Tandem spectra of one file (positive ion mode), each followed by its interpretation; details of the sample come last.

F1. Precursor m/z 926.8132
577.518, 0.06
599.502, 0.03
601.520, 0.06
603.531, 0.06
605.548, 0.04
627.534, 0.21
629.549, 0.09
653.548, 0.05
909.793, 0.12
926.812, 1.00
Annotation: triacylglycerol; TG 56:5; C59H104O6; [M+NH4]+. Sum composition; the individual chains are not resolved. tR 11.4 min.
Peaks:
- 577.518 = C37H69O4+
- 599.502 = C39H67O4+
- 601.520 = C39H69O4+
- 603.531 = C39H71O4+
- 605.548 = C39H73O4+
- 627.534 = C41H71O4+
- 629.549 = C41H73O4+
- 653.548 = C43H73O4+
- 909.793 = C59H105O6+ (NH3 lost)
- 926.812 = C59H108NO6+ precursor

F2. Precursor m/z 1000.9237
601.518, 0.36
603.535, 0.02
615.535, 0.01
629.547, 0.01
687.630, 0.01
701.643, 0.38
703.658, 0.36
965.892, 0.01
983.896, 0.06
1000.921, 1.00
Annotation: Level 3: TG 61:3 | C64H118O6 | [M+NH4]+. tR 11.4 min.
Peaks:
- 601.518 = C39H69O4+
- 603.535 = C39H71O4+
- 701.643 = C46H85O4+
- 703.658 = C46H87O4+
- 983.896 = C64H119O6+ (NH3 lost)
- 1000.921 = C64H122NO6+ precursor

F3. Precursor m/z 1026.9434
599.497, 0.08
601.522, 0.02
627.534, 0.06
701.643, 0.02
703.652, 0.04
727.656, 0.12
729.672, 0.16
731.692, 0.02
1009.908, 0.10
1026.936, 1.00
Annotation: Composition C66H124NO6+; not identified further. Likely class: Glycerolipids. tR 11.4 min.
Peaks:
- 601.522 = C39H69O4+
- 627.534 = C41H71O4+
- 701.643 = C46H85O4+
- 727.656 = C48H87O4+
- 729.672 = C48H89O4+
- 731.692 = C48H91O4+
- 1026.936 = C66H124NO6+ precursor

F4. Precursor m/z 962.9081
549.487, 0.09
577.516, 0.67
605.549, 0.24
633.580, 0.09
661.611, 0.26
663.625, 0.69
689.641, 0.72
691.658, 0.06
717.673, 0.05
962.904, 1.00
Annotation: Level 3: TG 58:1 | C61H116O6 | [M+NH4]+. tR 11.5 min.
Peaks:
- 549.487 = C35H65O4+
- 577.516 = C37H69O4+
- 605.549 = C39H73O4+
- 633.580 = C41H77O4+
- 661.611 = C43H81O4+
- 663.625 = C43H83O4+
- 689.641 = C45H85O4+
- 691.658 = C45H87O4+
- 717.673 = C47H89O4+
- 962.904 = C61H120NO6+ precursor

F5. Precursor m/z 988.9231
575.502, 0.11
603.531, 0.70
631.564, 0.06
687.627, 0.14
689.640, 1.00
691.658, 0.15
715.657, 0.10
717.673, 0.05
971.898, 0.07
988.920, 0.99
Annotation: triacylglycerol; TG 60:2; C63H118O6; [M+NH4]+. tR 11.5 min.
Peaks:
- 575.502 = C37H67O4+
- 603.531 = C39H71O4+
- 631.564 = C41H75O4+
- 687.627 = C45H83O4+
- 689.640 = C45H85O4+
- 691.658 = C45H87O4+
- 715.657 = C47H87O4+
- 717.673 = C47H89O4+
- 971.898 = C63H119O6+ (NH3 lost)
- 988.920 = C63H122NO6+ precursor

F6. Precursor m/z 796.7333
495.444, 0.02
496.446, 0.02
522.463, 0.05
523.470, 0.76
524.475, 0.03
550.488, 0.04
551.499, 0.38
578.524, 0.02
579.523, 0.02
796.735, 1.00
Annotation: Level 3: TG 46:0 | C49H94O6 | [M+NH4]+. tR 11.6 min.
Peaks:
- 523.470 = C33H63O4+
- 796.735 = C49H98NO6+ precursor

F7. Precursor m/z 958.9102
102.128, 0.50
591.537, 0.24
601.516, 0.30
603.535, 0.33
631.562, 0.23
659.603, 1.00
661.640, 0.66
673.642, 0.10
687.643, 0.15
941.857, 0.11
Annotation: Composition C62H120NO5+; not identified further. Another ion of the same compound would help confirm this. tR 11.6 min.
Peaks:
- 102.128 = C6H16N+
- 591.537 = C38H71O4+
- 603.535 = C39H71O4+
- 631.562 = C41H75O4+
- 659.603 = C43H79O4+

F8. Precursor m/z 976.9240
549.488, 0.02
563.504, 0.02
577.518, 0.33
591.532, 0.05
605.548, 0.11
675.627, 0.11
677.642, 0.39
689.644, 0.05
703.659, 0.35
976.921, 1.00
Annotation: Level 3: TG 59:1 | C62H118O6 | [M+NH4]+. tR 11.6 min.
Peaks:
- 563.504 = C36H67O4+
- 577.518 = C37H69O4+
- 591.532 = C38H71O4+
- 605.548 = C39H73O4+
- 675.627 = C44H83O4+
- 677.642 = C44H85O4+
- 689.644 = C45H85O4+
- 703.659 = C46H87O4+
- 976.921 = C62H122NO6+ precursor

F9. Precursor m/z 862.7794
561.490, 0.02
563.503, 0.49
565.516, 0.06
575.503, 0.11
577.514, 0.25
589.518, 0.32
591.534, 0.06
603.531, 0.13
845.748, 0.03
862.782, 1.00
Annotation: Level 3: TG 51:2 | C54H100O6 | [M+NH4]+. tR 11.6 min.
Peaks:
- 563.503 = C36H67O4+
- 565.516 = C36H69O4+
- 575.503 = C37H67O4+
- 589.518 = C38H69O4+
- 591.534 = C38H71O4+
- 603.531 = C39H71O4+
- 862.782 = C54H104NO6+ precursor

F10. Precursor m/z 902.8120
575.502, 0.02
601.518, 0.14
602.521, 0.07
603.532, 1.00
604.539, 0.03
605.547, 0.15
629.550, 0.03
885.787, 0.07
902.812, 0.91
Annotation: triacylglycerol; TG 54:3; C57H104O6; [M+NH4]+. Only the total of carbons and double bonds is known. tR 11.6 min.
Peaks:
- 601.518 = C39H69O4+
- 602.521 = C38H68NO4+
- 603.532 = C39H71O4+
- 605.547 = C39H73O4+
- 885.787 = C57H105O6+ (NH3 lost)
- 902.812 = C57H108NO6+ precursor

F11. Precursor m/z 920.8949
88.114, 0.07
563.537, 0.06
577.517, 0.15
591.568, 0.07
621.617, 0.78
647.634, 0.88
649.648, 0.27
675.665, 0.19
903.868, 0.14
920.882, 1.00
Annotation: Composition C59H118NO5+; not identified further. Likely class: Glycerolipids. tR 11.7 min.
Peaks:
- 563.537 = C37H71O3+
- 591.568 = C39H75O3+
- 621.617 = C41H81O3+
- 647.634 = C43H83O3+
- 649.648 = C43H85O3+
- 675.665 = C45H87O3+
- 903.868 = C59H115O5+ (NH3 lost)

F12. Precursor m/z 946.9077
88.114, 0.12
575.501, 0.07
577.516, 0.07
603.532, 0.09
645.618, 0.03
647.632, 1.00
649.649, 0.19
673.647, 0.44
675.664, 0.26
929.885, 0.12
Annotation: Ion formula probably C61H120NO5+. tR 11.7 min.
Peaks:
- 577.516 = C37H69O4+
- 647.632 = C43H83O3+
- 649.649 = C43H85O3+
- 673.647 = C45H85O3+
- 675.664 = C45H87O3+
- 929.885 = C61H117O5+ (NH3 lost)

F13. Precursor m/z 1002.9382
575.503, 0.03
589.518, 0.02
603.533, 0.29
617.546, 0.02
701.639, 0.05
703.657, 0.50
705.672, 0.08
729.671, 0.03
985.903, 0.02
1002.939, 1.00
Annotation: triacylglycerol; TG 61:2; C64H120O6; [M+NH4]+. tR 11.7 min.
Peaks:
- 575.503 = C37H67O4+
- 603.533 = C39H71O4+
- 703.657 = C46H87O4+
- 705.672 = C46H89O4+
- 729.671 = C48H89O4+
- 1002.939 = C64H124NO6+ precursor

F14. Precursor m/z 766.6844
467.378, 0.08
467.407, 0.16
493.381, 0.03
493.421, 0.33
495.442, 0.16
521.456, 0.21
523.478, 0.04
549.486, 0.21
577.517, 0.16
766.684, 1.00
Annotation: [M+NH4]+ of TG 44:1, C47H88O6; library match, given at the level the spectrum supports. (triacylglycerol). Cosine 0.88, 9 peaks. tR 11.7 min.
Peaks:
- 467.407 = C29H55O4+
- 495.442 = C31H59O4+
- 521.456 = C33H61O4+
- 549.486 = C35H65O4+
- 577.517 = C37H69O4+ (C10H23NO2 lost)

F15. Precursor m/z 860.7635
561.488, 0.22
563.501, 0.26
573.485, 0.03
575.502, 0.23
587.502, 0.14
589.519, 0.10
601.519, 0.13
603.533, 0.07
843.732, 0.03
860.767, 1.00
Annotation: Level 3: TG 51:3 | C54H98O6 | [M+NH4]+. tR 11.7 min.
Peaks:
- 561.488 = C36H65O4+
- 563.501 = C36H67O4+
- 573.485 = C37H65O4+
- 575.502 = C37H67O4+
- 587.502 = C38H67O4+
- 589.519 = C38H69O4+
- 601.519 = C39H69O4+
- 603.533 = C39H71O4+
- 860.767 = C54H102NO6+ precursor

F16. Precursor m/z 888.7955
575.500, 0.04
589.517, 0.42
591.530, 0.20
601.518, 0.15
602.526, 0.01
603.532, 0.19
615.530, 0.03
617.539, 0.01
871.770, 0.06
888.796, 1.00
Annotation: triacylglycerol; TG 53:3; C56H102O6; [M+NH4]+. Sum composition; the individual chains are not resolved. tR 11.7 min.
Peaks:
- 575.500 = C37H67O4+
- 589.517 = C38H69O4+
- 601.518 = C39H69O4+
- 603.532 = C39H71O4+
- 871.770 = C56H103O6+ (NH3 lost)
- 888.796 = C56H106NO6+ precursor

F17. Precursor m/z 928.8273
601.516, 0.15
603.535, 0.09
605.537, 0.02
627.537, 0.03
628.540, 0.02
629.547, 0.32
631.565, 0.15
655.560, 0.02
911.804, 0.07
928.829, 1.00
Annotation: Level 3: TG 56:4 | C59H106O6 | [M+NH4]+. tR 11.7 min.
Peaks:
- 601.516 = C39H69O4+
- 603.535 = C39H71O4+
- 627.537 = C41H71O4+
- 629.547 = C41H73O4+
- 631.565 = C41H75O4+
- 911.804 = C59H107O6+ (NH3 lost)
- 928.829 = C59H110NO6+ precursor

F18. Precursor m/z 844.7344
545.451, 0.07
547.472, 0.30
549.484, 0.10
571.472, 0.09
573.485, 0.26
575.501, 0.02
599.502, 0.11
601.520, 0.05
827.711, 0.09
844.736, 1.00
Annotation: Lipid: TG 50:4 (C53H94O6, [M+NH4]+). tR 11.7 min.
Peaks:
- 547.472 = C35H63O4+
- 549.484 = C35H65O4+
- 571.472 = C37H63O4+
- 573.485 = C37H65O4+
- 575.501 = C37H67O4+
- 599.502 = C39H67O4+
- 601.520 = C39H69O4+
- 827.711 = C53H95O6+ (NH3 lost)
- 844.736 = C53H98NO6+ precursor

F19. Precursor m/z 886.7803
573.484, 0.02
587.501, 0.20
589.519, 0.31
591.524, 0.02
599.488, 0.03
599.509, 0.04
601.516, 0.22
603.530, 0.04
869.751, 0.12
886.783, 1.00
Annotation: Composition C56H104NO6+; not identified further. Likely class: Glycerolipids. tR 11.7 min.
Peaks:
- 573.484 = C37H65O4+
- 587.501 = C38H67O4+
- 589.519 = C38H69O4+
- 599.509 = C39H67O4+
- 601.516 = C39H69O4+
- 886.783 = C56H104NO6+ precursor

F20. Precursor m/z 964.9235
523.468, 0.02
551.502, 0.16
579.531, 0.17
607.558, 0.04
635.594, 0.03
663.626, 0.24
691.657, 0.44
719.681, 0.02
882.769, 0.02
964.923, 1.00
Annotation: Lipid: TG 58:0 (C61H118O6, [M+NH4]+). tR 11.7 min.
Peaks:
- 551.502 = C35H67O4+
- 579.531 = C37H71O4+
- 635.594 = C41H79O4+
- 663.626 = C43H83O4+
- 691.657 = C45H87O4+
- 964.923 = C61H122NO6+ precursor

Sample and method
Organism: Homo sapiens
Material: white adipose tissue
Method: positive ion mode
Dose: 1 uM
Time: 7 days
Dataset: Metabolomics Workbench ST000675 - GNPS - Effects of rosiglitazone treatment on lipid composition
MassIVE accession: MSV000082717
